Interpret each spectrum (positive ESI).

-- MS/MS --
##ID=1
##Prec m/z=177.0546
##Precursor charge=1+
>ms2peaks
177.0545 = 999 [precursor] | 159.0438 = 258 [C10H7O2+ loss of H2O] | 103.0544 = 255 [C8H7+ loss of C2H2O3] | 91.0544 = 132 [C7H7+ loss of C3H2O3] | 131.0497 = 85 [C9H7O+ loss of CH2O2] | 149.1327 = 75 |
131.0851 = 62 | 121.1013 = 53 | 93.0947 = 52
Result: The ion is C10H9O3+. (p = 0.99). Retention time: 9.5 min.

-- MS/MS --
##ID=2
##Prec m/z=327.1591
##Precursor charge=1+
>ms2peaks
207.0654 = 999 [C11H11O4+ loss of C9H12] | 327.1591 = 893 [precursor] | 245.0806 = 236 [C14H13O4+ loss of C6H10] | 177.0546 = 207 [C10H9O3+ loss of C10H14O] | 271.0969 = 195 [C16H15O4+ loss of C4H8] | 107.0853 = 142 [C8H11+] |
221.0798 = 125 | 257.0815 = 84 [C15H13O4+ loss of C5H10] | 105.0697 = 79 [C8H9+] | 231.0661 = 77 [C13H11O4+ loss of C7H12] | 109.1014 = 69 [C8H13+] | 67.9801 = 53
Result: The ion is C20H23O4+. Likely class: Isocoumarans. (p = 0.98). Retention time: 9.5 min.

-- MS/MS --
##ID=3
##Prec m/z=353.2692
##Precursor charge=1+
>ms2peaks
261.2212 = 999 [C18H29O+ loss of C3H8O3] | 81.0701 = 688 [C6H9+] | 95.0856 = 553 [C7H11+] | 93.0700 = 485 [C7H9+] | 243.2107 = 450 [C18H27+ loss of C3H10O4] | 107.0856 = 447 [C8H11+] |
67.0546 = 371 [C5H7+] | 109.1013 = 330 [C8H13+] | 121.1014 = 324 [C9H13+] | 135.1168 = 318 [C10H15+] | 79.0545 = 297 [C6H7+] | 149.1327 = 286 [C11H17+] |
173.1325 = 252 [C13H17+ loss of C8H20O4] | 159.1171 = 248 [C12H15+ loss of C9H22O4] | 163.1483 = 239 [C12H19+ loss of C9H18O4] | 145.1014 = 215 [C11H13+] | 161.1325 = 181 [C12H17+ loss of C9H20O4] | 131.0853 = 153 [C10H11+] |
147.1168 = 138 [C11H15+] | 105.0698 = 135 [C8H9+] | 133.1011 = 127 [C10H13+] | 119.0855 = 127 [C9H11+] | 123.1167 = 117 [C9H15+] | 187.1483 = 117 [C14H19+ loss of C7H18O4] |
83.0857 = 99 [C6H11+] | 137.1326 = 96 [C10H17+] | 177.1635 = 93 [C13H21+ loss of C8H16O4] | 71.0858 = 90 [C5H11+]
Result: Lipid MG 18:3 (C21H36O4, [M+H]+); chains and positions are not fixed. (p = 0.93). Retention time: 10.7 min.

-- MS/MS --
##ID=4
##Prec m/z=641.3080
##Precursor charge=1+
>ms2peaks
374.1968 = 999 [C21H28NO5+] | 213.1271 = 819 [C15H17O+] | 187.1479 = 550 [C14H19+] | 328.1908 = 445 [C20H26NO3+] | 268.1691 = 393 [C18H22NO+] | 314.1754 = 340 [C19H24NO3+] |
121.0644 = 318 [C8H9O+] | 93.0700 = 173 [C7H9+] | 296.1658 = 154 | 397.2115 = 127 [C23H29N2O4+] | 185.1323 = 115 [C14H17+] | 342.1703 = 93 [C20H24NO4+] |
171.0806 = 88 [C12H11O+] | 346.2026 = 79 | 440.8058 = 77 | 554.8445 = 74 | 467.4554 = 69 | 205.2381 = 63
Result: The ion is C34H45N2O10+. Likely class: Carboxylic acids and derivatives. (p = 0.99). Retention time: 10.7 min.

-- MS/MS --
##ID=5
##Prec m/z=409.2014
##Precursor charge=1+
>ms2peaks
123.0441 = 999 [C7H7O2+] | 409.2012 = 580 [precursor] | 279.0653 = 478 [C17H11O4+ loss of C8H18O] | 175.0391 = 330 [C10H7O3+] | 353.1383 = 263 [C21H21O5+ loss of C4H8] | 231.1018 = 228 [C14H15O3+ loss of C11H14O2] |
243.1025 = 163 [C15H15O3+ loss of C10H14O2] | 335.1269 = 150 [C21H19O4+ loss of C4H10O] | 207.1022 = 111 | 163.0389 = 83 [C9H7O3+] | 69.0702 = 81 [C5H9+] | 191.1062 = 81 [C12H15O2+] |
135.0443 = 79 [C8H7O2+] | 189.0911 = 74 | 297.0765 = 72 [C17H13O5+ loss of C8H16] | 299.1643 = 62 [C19H23O3+ loss of C6H6O2] | 139.0391 = 57 [C7H7O3+] | 217.0860 = 56 [C13H13O3+ loss of C12H16O2] |
341.1398 = 48 | 179.0336 = 43 [C9H7O4+] | 269.0802 = 38 [C16H13O4+ loss of C9H16O] | 267.0661 = 36 [C16H11O4+ loss of C9H18O] | 257.1532 = 36 | 391.1886 = 31 |
215.1065 = 27 [C14H15O2+ loss of C11H14O3] | 257.0813 = 26 [C15H13O4+ loss of C10H16O] | 285.0770 = 25 | 340.1307 = 21
Result: [M+H]+, C25H28O5, c12c(cc(CC=C(C)C)c(O)c1CC=C(C)C)C(=O)C(c1ccc(O)cc1O)CO2, 3-(2,4-dihydroxyphenyl)-7-hydroxy-6,8-bis(3-methylbut-2-enyl)-2,3-dihydrochromen-4-one [level 2]. Retention time: 11.1 min.

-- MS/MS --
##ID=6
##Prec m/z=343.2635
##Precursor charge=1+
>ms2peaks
189.1637 = 999 [C14H21+ loss of C9H14O2] | 109.1013 = 886 [C8H13+] | 133.1012 = 824 [C10H13+] | 147.1170 = 797 [C11H15+ loss of C12H20O2] | 69.0702 = 790 [C5H9+] | 121.1012 = 739 [C9H13+] |
135.1169 = 723 [C10H15+] | 149.1327 = 616 [C11H17+ loss of C12H18O2] | 187.1484 = 566 [C14H19+ loss of C9H16O2] | 343.2632 = 402 [precursor] | 95.0856 = 352 [C7H11+] | 97.0648 = 339 [C6H9O+] |
119.0860 = 337 [C9H11+] | 107.0855 = 278 [C8H11+] | 137.0963 = 256 [C9H13O+] | 161.1330 = 250 [C12H17+ loss of C11H18O2] | 173.1323 = 244 [C13H17+ loss of C10H18O2] | 227.1795 = 234 [C17H23+ loss of C6H12O2] |
245.1898 = 211 [C17H25O+ loss of C6H10O] | 151.1119 = 201 [C10H15O+ loss of C13H20O] | 171.1173 = 183 [C13H15+ loss of C10H20O2] | 159.1167 = 182 [C12H15+ loss of C11H20O2] | 109.0650 = 181 [C7H9O+] | 123.1170 = 177 [C9H15+] |
217.1959 = 170 [C16H25+ loss of C7H10O2] | 83.0858 = 162 [C6H11+] | 185.1326 = 160 [C14H17+ loss of C9H18O2] | 93.0700 = 144 [C7H9+]
Result: The ion is C23H35O2+. (p = 0.97). Retention time: 11.1 min.

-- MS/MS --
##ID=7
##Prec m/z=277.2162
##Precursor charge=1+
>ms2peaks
123.1168 = 999 [C9H15+ loss of C9H14O2] | 121.1012 = 588 [C9H13+ loss of C9H16O2] | 69.0703 = 502 [C5H9+] | 151.1481 = 398 [C11H19+ loss of C7H10O2] | 97.0649 = 264 [C6H9O+ loss of C12H20O] | 109.1012 = 240 [C8H13+ loss of C10H16O2] |
95.0856 = 236 [C7H11+ loss of C11H18O2] | 277.2163 = 217 [precursor] | 81.0701 = 189 [C6H9+ loss of C12H20O2] | 161.1324 = 149 [C12H17+ loss of C6H12O2] | 119.0856 = 95 [C9H11+ loss of C9H18O2] | 179.1432 = 77 [C12H19O+ loss of C6H10O] |
107.0858 = 76 [C8H11+ loss of C10H18O2] | 137.0960 = 71 [C9H13O+ loss of C9H16O] | 135.1165 = 67 [C10H15+ loss of C8H14O2] | 93.0697 = 67 [C7H9+ loss of C11H20O2] | 163.1485 = 65 [C12H19+ loss of C6H10O2] | 67.0546 = 53 [C5H7+] |
149.1328 = 44 [C11H17+ loss of C7H12O2] | 201.1644 = 42 [C15H21+ loss of C3H8O2] | 147.1167 = 39 | 123.0805 = 38 | 133.1010 = 33 | 259.2051 = 33 |
57.0704 = 32 | 105.0699 = 32 | 83.0858 = 30 | 79.0545 = 26
Result: The ion is C18H29O2+. (p = 0.99). Retention time: 11.1 min.

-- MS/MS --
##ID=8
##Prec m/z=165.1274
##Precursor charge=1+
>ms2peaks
69.0703 = 999 [C5H9+ loss of C6H8O] | 165.1275 = 990 [precursor] | 95.0856 = 824 [C7H11+ loss of C4H6O] | 137.1325 = 757 [C10H17+ loss of CO] | 109.0649 = 541 [C7H9O+ loss of C4H8] | 123.0805 = 505 [C8H11O+ loss of C3H6] |
123.1168 = 482 [C9H15+ loss of C2H2O] | 121.1012 = 444 [C9H13+ loss of C2H4O] | 107.0856 = 428 [C8H11+ loss of C3H6O] | 81.0701 = 414 [C6H9+ loss of C5H8O] | 109.1013 = 318 [C8H13+ loss of C3H4O] | 147.1168 = 238 [C11H15+ loss of H2O] |
57.0704 = 223 [C4H9+ loss of C7H8O] | 93.0699 = 152 [C7H9+ loss of C4H8O] | 137.0966 = 132 [C9H13O+ loss of C2H4] | 119.0855 = 125 [C9H11+ loss of C2H6O] | 105.0700 = 122 [C8H9+ loss of C3H8O] | 67.0546 = 120 [C5H7+ loss of C6H10O] |
59.0496 = 89 [C3H7O+ loss of C8H10] | 97.0650 = 87 [C6H9O+ loss of C5H8] | 55.0548 = 85 [C4H7+ loss of C7H10O] | 95.0492 = 71 [C6H7O+ loss of C5H10] | 148.0870 = 59 | 79.0546 = 54 [C6H7+ loss of C5H10O] |
83.0857 = 53 [C6H11+ loss of C5H6O] | 107.0606 = 52 | 135.1167 = 48 [C10H15+ loss of CH2O] | 136.0393 = 42
Result: The ion is C11H17O+. (p = 1.00). Retention time: 11.2 min.

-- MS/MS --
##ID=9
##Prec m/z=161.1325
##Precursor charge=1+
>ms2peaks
161.1326 = 999 [precursor] | 119.0856 = 535 [C9H11+ loss of C3H6] | 133.1012 = 358 [C10H13+ loss of C2H4] | 105.0700 = 200 [C8H9+ loss of C4H8] | 69.0703 = 63 [C5H9+ loss of C7H8] | 55.0548 = 63 [C4H7+ loss of C8H10] |
121.1011 = 52 [C9H13+ loss of C3H4] | 159.1171 = 27 | 91.0542 = 25 [C7H7+ loss of C5H10] | 146.1090 = 24 | 107.0858 = 21 [C8H11+ loss of C4H6] | 131.0857 = 20 |
93.0700 = 18 | 81.0702 = 14
Result: The ion is C12H17+. (p = 1.00). Retention time: 11.2 min.

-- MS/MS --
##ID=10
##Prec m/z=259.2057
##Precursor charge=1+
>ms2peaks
121.1012 = 999 [C9H13+ loss of C9H14O] | 259.2058 = 832 [precursor] | 161.1325 = 720 [C12H17+ loss of C6H10O] | 109.1012 = 699 [C8H13+ loss of C10H14O] | 147.1168 = 658 [C11H15+ loss of C7H12O] | 162.1403 = 524 [C12H18+•] |
95.0856 = 482 [C7H11+ loss of C11H16O] | 133.1011 = 437 [C10H13+ loss of C8H14O] | 69.0702 = 416 [C5H9+ loss of C13H18O] | 119.0856 = 415 [C9H11+ loss of C9H16O] | 107.0856 = 348 [C8H11+ loss of C10H16O] | 201.1636 = 321 [C15H21+ loss of C3H6O] |
135.1168 = 302 [C10H15+ loss of C8H12O] | 159.1169 = 294 [C12H15+ loss of C6H12O] | 123.1168 = 290 [C9H15+ loss of C9H12O] | 241.1949 = 273 [C18H25+ loss of H2O] | 149.1326 = 244 [C11H17+ loss of C7H10O] | 81.0701 = 199 [C6H9+ loss of C12H18O] |
175.1482 = 186 [C13H19+ loss of C5H8O] | 137.1325 = 181 [C10H17+ loss of C8H10O] | 185.1324 = 180 [C14H17+ loss of C4H10O] | 189.1274 = 178 [C13H17O+ loss of C5H10] | 171.1168 = 176 [C13H15+ loss of C5H12O] | 83.0857 = 174 [C6H11+ loss of C12H16O] |
199.1481 = 166 [C15H19+ loss of C3H8O] | 173.1326 = 163 [C13H17+ loss of C5H10O] | 97.0648 = 150 [C6H9O+ loss of C12H18] | 105.0699 = 149 [C8H9+ loss of C10H18O]
Result: The ion is C18H27O+. Another ion of the same compound would help confirm this. (p = 0.97). Retention time: 11.2 min.

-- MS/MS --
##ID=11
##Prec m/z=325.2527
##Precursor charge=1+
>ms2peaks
325.2527 = 999 [precursor] | 187.1481 = 690 [C14H19+ loss of C9H14O] | 173.1326 = 494 [C13H17+ loss of C10H16O] | 121.1012 = 452 [C9H13+] | 213.1638 = 359 [C16H21+ loss of C7H12O] | 228.1874 = 338 [C17H24+•] |
185.1325 = 337 [C14H17+ loss of C9H16O] | 171.1168 = 307 [C13H15+ loss of C10H18O] | 159.1170 = 306 [C12H15+ loss of C11H18O] | 109.1012 = 286 [C8H13+] | 147.1170 = 266 [C11H15+ loss of C12H18O] | 133.1013 = 261 [C10H13+ loss of C13H20O] |
227.1795 = 259 [C17H23+ loss of C6H10O] | 135.1169 = 253 [C10H15+ loss of C13H18O] | 161.1325 = 247 [C12H17+ loss of C11H16O] | 145.1012 = 215 [C11H13+ loss of C12H20O] | 95.0856 = 213 [C7H11+] | 107.0856 = 202 [C8H11+] |
199.1481 = 192 [C15H19+ loss of C8H14O] | 119.0856 = 177 [C9H11+] | 69.0702 = 170 [C5H9+] | 307.2422 = 164 [C23H31+ loss of H2O] | 186.1404 = 140 [C14H18+•] | 157.1011 = 127 [C12H13+ loss of C11H20O] |
215.1796 = 109 [C16H23+ loss of C7H10O] | 123.1168 = 108 [C9H15+] | 175.1480 = 107 [C13H19+ loss of C10H14O] | 172.1246 = 107 [C13H16+•]
Result: The ion is C23H33O+. (p = 0.99). Retention time: 11.2 min.

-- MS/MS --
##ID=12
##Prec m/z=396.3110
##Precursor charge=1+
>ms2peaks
121.1012 = 999 [C9H13+] | 95.0856 = 712 [C7H11+] | 161.1326 = 418 [C12H17+] | 85.0650 = 407 [C5H9O+] | 109.1013 = 371 [C8H13+] | 137.1325 = 334 [C10H17+] |
99.0805 = 313 [C6H11O+] | 69.0702 = 311 [C5H9+] | 165.1275 = 264 [C11H17O+] | 147.1169 = 227 [C11H15+] | 107.0856 = 182 [C8H11+] | 123.1168 = 173 [C9H15+] |
135.1167 = 171 [C10H15+] | 119.0857 = 170 [C9H11+] | 133.1012 = 163 [C10H13+] | 97.0648 = 159 [C6H9O+] | 123.0804 = 135 [C8H11O+] | 81.0701 = 132 [C6H9+] |
149.1324 = 125 [C11H17+] | 137.0963 = 123 [C9H13O+] | 179.1430 = 113 [C12H19O+] | 189.1639 = 82 [C14H21+] | 187.1483 = 75 [C14H19+] | 159.1169 = 73 [C12H15+] |
151.1481 = 70 [C11H19+] | 109.0649 = 70 [C7H9O+] | 173.1325 = 67 [C13H17+] | 93.0700 = 65 [C7H9+]
Result: C23H42NO4+; most likely C23H38O4 as [M+NH4]+. No structure assigned. (p = 0.83). Retention time: 11.2 min.

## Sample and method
Acquired on: Q Exactive
Preparation in this study: Natural product library plates analysed by LC-MS/MS, Q Exactive, positive ionisation mode.
This injection: method: Q Exactive, positive mode; material: natural product library plate
Project: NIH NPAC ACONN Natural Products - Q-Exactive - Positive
